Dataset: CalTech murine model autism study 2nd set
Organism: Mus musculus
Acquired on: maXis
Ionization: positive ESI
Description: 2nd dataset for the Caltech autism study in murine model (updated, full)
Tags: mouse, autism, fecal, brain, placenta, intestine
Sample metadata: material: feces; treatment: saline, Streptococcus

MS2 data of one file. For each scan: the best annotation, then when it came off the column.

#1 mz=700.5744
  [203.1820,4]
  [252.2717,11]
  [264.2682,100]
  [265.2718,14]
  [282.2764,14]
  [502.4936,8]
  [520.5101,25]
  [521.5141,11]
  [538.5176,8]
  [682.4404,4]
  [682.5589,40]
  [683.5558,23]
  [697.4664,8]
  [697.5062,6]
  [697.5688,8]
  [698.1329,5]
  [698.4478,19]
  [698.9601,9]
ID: HexCer 18:1;O2/16:0, C40H77NO8, [M+H]+; hexosylceramide by its class-specific fragments. Observed at 12.4 min.

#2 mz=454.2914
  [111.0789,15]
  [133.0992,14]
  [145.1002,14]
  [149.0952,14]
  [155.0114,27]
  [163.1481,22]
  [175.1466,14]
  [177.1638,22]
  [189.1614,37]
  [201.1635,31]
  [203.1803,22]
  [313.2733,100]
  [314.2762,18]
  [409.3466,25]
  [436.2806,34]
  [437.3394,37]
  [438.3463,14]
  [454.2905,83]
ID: Peaks explained: 436.2806 C21H43NO6P+, 313.2733 C19H37O3+, 201.1635 C15H21+. Level 3: LPE 16:0 | C21H44NO7P | [M+H]+. Observed at 7.3 min.

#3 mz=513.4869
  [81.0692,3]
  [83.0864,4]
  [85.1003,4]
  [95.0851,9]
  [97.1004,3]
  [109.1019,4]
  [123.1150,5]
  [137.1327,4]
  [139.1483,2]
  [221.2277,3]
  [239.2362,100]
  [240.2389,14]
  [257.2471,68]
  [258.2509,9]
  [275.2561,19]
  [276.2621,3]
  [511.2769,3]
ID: Fragments: 275.2561 C16H35O3+, 257.2471 C16H33O2+, 239.2362 C16H31O+, 95.0851 C7H11+. The ion is C32H65O4+. Likely class: Fatty Acyls. Observed at 10.0 min.

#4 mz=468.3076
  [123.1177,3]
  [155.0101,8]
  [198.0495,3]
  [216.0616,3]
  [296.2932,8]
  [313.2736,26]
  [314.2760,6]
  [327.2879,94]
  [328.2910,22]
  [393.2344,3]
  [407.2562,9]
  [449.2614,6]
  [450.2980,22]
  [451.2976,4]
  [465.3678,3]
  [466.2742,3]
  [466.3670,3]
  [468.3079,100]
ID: Assigned ions: 450.2980 C22H45NO6P+, 407.2562 C20H40O6P+, 327.2879 C20H39O3+, 313.2736 C19H37O3+, 296.2932 C19H38NO+, 155.0101 C3H8O5P+. lysophosphatidylethanolamine; LPE 17:0; C22H46NO7P; [M+H]+. Observed at 7.5 min.

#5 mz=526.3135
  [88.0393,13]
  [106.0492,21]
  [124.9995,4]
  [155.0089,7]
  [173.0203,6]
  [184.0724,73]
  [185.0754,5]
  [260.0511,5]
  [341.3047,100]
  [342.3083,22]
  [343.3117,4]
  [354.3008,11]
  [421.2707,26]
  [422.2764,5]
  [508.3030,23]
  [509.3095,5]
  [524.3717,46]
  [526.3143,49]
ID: Fragments: 508.3030 C24H47NO8P+, 421.2707 C21H42O6P+, 341.3047 C21H41O3+, 184.0724 C5H15NO4P+, 106.0492 C3H8NO3+, 88.0393 C3H6NO2+. [M+H]+ of LPS 18:0, C24H48NO9P. Observed at 8.0 min.

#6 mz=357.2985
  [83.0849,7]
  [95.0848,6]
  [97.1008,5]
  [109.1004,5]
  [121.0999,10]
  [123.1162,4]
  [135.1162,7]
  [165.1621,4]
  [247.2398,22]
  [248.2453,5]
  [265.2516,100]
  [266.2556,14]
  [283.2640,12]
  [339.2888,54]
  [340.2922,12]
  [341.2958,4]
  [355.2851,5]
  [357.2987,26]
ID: Losses: H2O (water) to 339.2888. Tentative: MG 18:1 (C21H40O4, [M+H]+). The chain is known only by its carbons and double bonds. (monoacylglycerol). Observed at 9.4 min.

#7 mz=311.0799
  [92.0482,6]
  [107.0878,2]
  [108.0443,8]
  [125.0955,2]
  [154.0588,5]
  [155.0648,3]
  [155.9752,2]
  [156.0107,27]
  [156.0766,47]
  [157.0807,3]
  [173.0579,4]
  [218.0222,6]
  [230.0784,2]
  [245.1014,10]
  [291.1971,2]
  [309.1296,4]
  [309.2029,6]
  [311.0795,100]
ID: Fragments: 245.1014 C12H13N4O2+, 156.0766 C6H10N3O2+, 156.0107 C6H6NO2S+, 108.0443 C6H6NO+. [M+H]+ of C12H14N4O4S. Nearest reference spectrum Sulfadimethoxine, COc1cc(NS(=O)(=O)c2ccc(N)cc2)nc(OC)n1; the fit is partial, so an isomer is as likely. Ambiguous: Sulfadoxine (COc1ncnc(NS(=O)(=O)c2ccc(N)cc2)c1OC) fits too. Class: Benzenoids > Benzene and substituted derivatives. Observed at 3.2 min.

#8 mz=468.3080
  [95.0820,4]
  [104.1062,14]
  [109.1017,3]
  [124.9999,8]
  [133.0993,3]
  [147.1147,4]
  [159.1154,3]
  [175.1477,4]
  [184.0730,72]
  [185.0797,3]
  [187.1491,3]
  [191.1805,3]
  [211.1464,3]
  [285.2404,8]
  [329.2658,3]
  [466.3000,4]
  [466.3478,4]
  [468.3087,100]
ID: Main product ions: 285.2404 C17H33O3+, 184.0730 C5H15NO4P+, 124.9999 C2H6O4P+, 104.1062 C5H14NO+. [M+H]+ of LPC 14:0, C22H46NO7P (rule-based lipid annotation). Observed at 6.3 min.

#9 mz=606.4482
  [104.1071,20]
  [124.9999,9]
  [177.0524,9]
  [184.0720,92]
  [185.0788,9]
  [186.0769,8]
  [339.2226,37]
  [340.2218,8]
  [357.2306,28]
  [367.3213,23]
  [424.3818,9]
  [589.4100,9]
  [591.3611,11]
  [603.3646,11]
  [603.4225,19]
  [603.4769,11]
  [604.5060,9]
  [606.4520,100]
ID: Fragments: 340.2218 C15H35NO5P+, 184.0720 C5H15NO4P+, 124.9999 C2H6O4P+, 104.1071 C5H14NO+. Lipid: LPC 24:1 (C32H64NO7P, [M+H]+). Observed at 10.4 min.

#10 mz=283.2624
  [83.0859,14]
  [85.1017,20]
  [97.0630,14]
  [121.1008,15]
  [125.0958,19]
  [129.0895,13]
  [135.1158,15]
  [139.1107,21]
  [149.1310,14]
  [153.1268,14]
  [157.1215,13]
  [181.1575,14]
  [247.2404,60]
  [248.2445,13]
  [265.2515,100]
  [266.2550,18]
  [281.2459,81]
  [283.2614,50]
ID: Fragments: 265.2515 C18H33O+, 247.2404 C18H31+. The ion is C18H35O2+. Observed at 8.1 min.

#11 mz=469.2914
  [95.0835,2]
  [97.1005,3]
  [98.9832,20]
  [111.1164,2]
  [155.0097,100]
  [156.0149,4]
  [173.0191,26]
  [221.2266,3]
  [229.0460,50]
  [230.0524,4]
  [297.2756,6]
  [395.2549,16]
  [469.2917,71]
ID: Assigned ions: 229.0460 C6H14O7P+, 155.0097 C3H8O5P+. [M+H]+ of LPG O-16:1, C22H45O8P. Observed at 7.8 min.

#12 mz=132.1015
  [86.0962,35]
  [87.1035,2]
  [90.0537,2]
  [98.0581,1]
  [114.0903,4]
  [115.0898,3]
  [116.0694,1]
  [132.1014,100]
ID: Peaks explained: 114.0903 C6H12NO+, 90.0537 C3H8NO2+, 86.0962 C5H12N+. Ion C6H14NO2+, likely [M+H]+ of C6H13NO2; structure open. Likely class: Carboxylic acids and derivatives. Observed at 0.3 min.
Candidates for C6H13NO2 [M+H]+, with the chance of each: 0.10 2-(propylamino)propanoic acid, CCCNC(C)C(=O)O | 0.09 Leucine, CC(C)CC(N)C(=O)O | 0.81 something else

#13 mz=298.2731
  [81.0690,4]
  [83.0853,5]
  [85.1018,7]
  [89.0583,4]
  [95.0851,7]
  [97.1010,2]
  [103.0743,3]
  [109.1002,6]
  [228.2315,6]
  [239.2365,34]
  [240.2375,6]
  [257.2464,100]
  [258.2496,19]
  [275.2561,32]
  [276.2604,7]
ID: Assigned ions: 257.2464 C16H33O2+, 239.2365 C16H31O+, 95.0851 C7H11+. The ion is C18H36NO2+. Observed at 10.0 min.

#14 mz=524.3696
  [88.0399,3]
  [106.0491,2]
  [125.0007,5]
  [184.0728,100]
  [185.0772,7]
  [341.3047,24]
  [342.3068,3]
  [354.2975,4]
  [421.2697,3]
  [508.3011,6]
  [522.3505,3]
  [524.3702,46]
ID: Peaks explained: 354.2975 C21H40NO3+, 341.3047 C21H41O3+, 184.0728 C5H15NO4P+. The ion is C26H55NO7P+. Likely class: Glycerophospholipids. Observed at 8.0 min.

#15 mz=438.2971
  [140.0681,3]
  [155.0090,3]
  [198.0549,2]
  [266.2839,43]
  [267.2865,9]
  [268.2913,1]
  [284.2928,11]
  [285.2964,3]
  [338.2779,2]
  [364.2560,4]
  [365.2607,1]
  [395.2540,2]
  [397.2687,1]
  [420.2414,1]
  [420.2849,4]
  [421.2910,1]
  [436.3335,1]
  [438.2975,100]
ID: Fragment formulas: 420.2849 C21H43NO5P+, 284.2928 C18H38NO+, 266.2839 C18H36N+, 155.0090 C3H8O5P+. Level 3: C21H44NO6P | [M+H]+ | LPE O-16:1 or isomer. Double-bond position and branching are not determined. (ether lysophosphatidylethanolamine). Observed at 7.4 min.

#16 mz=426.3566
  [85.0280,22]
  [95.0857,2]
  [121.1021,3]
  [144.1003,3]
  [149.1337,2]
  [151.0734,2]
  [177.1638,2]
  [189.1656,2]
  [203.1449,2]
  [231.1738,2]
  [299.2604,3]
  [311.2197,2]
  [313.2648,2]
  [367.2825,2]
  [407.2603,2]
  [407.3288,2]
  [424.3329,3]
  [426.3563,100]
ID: Fragment formulas: 367.2825 C22H39O4+, 95.0857 C7H11+, 85.0280 C4H5O2+. [M+H]+ of CAR 18:1, C25H47NO4 (rule-based lipid annotation). Observed at 8.0 min.

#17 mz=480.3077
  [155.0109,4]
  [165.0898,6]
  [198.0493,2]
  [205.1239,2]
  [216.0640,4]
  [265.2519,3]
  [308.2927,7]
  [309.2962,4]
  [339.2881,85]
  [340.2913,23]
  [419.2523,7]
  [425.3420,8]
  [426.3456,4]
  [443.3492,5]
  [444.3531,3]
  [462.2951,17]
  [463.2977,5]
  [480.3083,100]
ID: Fragment formulas: 462.2951 C23H45NO6P+, 419.2523 C21H40O6P+, 339.2881 C21H39O3+, 308.2927 C20H38NO+, 165.0898 C10H13O2+. [M+H]+ of LPE 18:1, C23H46NO7P (rule-based lipid annotation). Observed at 7.4 min.

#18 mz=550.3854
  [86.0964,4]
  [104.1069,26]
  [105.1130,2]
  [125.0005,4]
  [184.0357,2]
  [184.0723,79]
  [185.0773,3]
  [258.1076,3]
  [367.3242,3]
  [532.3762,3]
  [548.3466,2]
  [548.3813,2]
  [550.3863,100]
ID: Fragments: 532.3762 C28H55NO6P+, 184.0723 C5H15NO4P+, 104.1069 C5H14NO+, 86.0964 C5H12N+. [M+H]+ of LPC 20:1, C28H56NO7P (rule-based lipid annotation). The chain is known only by its carbons and double bonds. Observed at 8.4 min.

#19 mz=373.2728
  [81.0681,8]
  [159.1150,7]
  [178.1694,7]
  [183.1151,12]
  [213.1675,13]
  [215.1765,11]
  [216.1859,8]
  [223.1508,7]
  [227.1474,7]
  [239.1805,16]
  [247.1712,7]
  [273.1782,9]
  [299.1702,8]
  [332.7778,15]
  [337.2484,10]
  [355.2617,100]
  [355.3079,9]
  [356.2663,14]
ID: Fragment formulas: 355.2617 C24H35O2+, 183.1151 C14H15+. The ion is C24H37O3+. Likely class: Steroids and steroid derivatives. Observed at 13.1 min.

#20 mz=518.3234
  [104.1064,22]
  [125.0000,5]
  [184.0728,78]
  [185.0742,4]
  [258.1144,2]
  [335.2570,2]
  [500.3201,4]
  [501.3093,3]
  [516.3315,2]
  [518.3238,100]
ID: Main product ions: 184.0728 C5H15NO4P+, 125.0000 C2H6O4P+, 104.1064 C5H14NO+. [M+H]+ of LPC 18:3, C26H48NO7P (rule-based lipid annotation). The chain is known only by its carbons and double bonds. Observed at 6.5 min.

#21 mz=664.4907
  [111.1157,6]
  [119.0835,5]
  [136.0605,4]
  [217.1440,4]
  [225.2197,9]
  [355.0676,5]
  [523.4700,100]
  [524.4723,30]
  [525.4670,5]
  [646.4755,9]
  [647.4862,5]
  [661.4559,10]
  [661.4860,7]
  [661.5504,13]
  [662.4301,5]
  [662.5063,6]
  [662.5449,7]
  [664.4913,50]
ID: Main product ions: 646.4755 C35H69NO7P+, 523.4700 C33H63O4+, 225.2197 C15H29O+, 111.1157 C8H15+. Level 3: PE 30:0 | C35H70NO8P | [M+H]+. Observed at 12.9 min.

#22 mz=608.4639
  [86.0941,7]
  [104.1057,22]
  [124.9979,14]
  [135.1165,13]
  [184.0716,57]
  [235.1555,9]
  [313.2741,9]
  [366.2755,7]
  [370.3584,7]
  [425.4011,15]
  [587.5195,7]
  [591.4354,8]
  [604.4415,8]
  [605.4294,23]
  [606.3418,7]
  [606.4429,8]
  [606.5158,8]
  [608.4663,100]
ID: Main product ions: 313.2741 C19H37O3+, 184.0716 C5H15NO4P+, 135.1165 C10H15+, 104.1057 C5H14NO+. Fragments are those of a lysophosphatidylcholine. Mass fits LPC 24:0, C32H66NO7P, as [M+H]+. The spectrum gives chain length, not branching or attachment site. Observed at 11.7 min.

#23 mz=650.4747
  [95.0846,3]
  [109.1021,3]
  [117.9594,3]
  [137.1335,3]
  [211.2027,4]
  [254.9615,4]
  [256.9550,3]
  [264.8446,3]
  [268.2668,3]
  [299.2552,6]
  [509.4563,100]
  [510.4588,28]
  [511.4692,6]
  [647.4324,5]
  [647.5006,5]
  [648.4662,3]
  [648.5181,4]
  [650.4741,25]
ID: Assigned ions: 511.4692 C32H63O4+, 509.4563 C32H61O4+. phosphatidylethanolamine; PE 29:0; C34H68NO8P; [M+H]+. Observed at 12.1 min.

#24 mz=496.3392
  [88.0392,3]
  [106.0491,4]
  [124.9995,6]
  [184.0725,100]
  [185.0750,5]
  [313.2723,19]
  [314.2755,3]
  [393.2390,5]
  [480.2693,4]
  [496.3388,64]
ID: Fragment formulas: 313.2723 C19H37O3+, 184.0725 C5H15NO4P+, 124.9995 C2H6O4P+. The ion is C24H51NO7P+. Likely class: Glycerophospholipids. Observed at 7.1 min.

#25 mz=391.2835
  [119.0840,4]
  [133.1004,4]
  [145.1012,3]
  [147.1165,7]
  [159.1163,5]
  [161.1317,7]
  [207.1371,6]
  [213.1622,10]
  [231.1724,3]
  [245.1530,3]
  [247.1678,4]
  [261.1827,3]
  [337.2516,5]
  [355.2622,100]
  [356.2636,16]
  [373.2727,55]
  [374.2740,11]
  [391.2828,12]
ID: Fragments: 373.2727 C24H37O3+, 355.2622 C24H35O2+, 213.1622 C16H21+, 147.1165 C11H15+. The ion is C24H39O4+. Likely class: Steroids and steroid derivatives. Observed at 5.3 min.

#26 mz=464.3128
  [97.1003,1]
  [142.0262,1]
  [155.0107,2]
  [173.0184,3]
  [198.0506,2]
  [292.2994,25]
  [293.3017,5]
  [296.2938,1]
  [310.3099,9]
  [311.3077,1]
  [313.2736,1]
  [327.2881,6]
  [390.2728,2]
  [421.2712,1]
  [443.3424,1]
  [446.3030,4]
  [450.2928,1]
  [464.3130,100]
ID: Assigned ions: 310.3099 C20H40NO+, 292.2994 C20H38N+. C23H46NO6P, [M+H]+: LPE O-18:2 or an isomer (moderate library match). Double-bond position and branching are not determined. Class: ether lysophosphatidylethanolamine. Observed at 7.6 min.
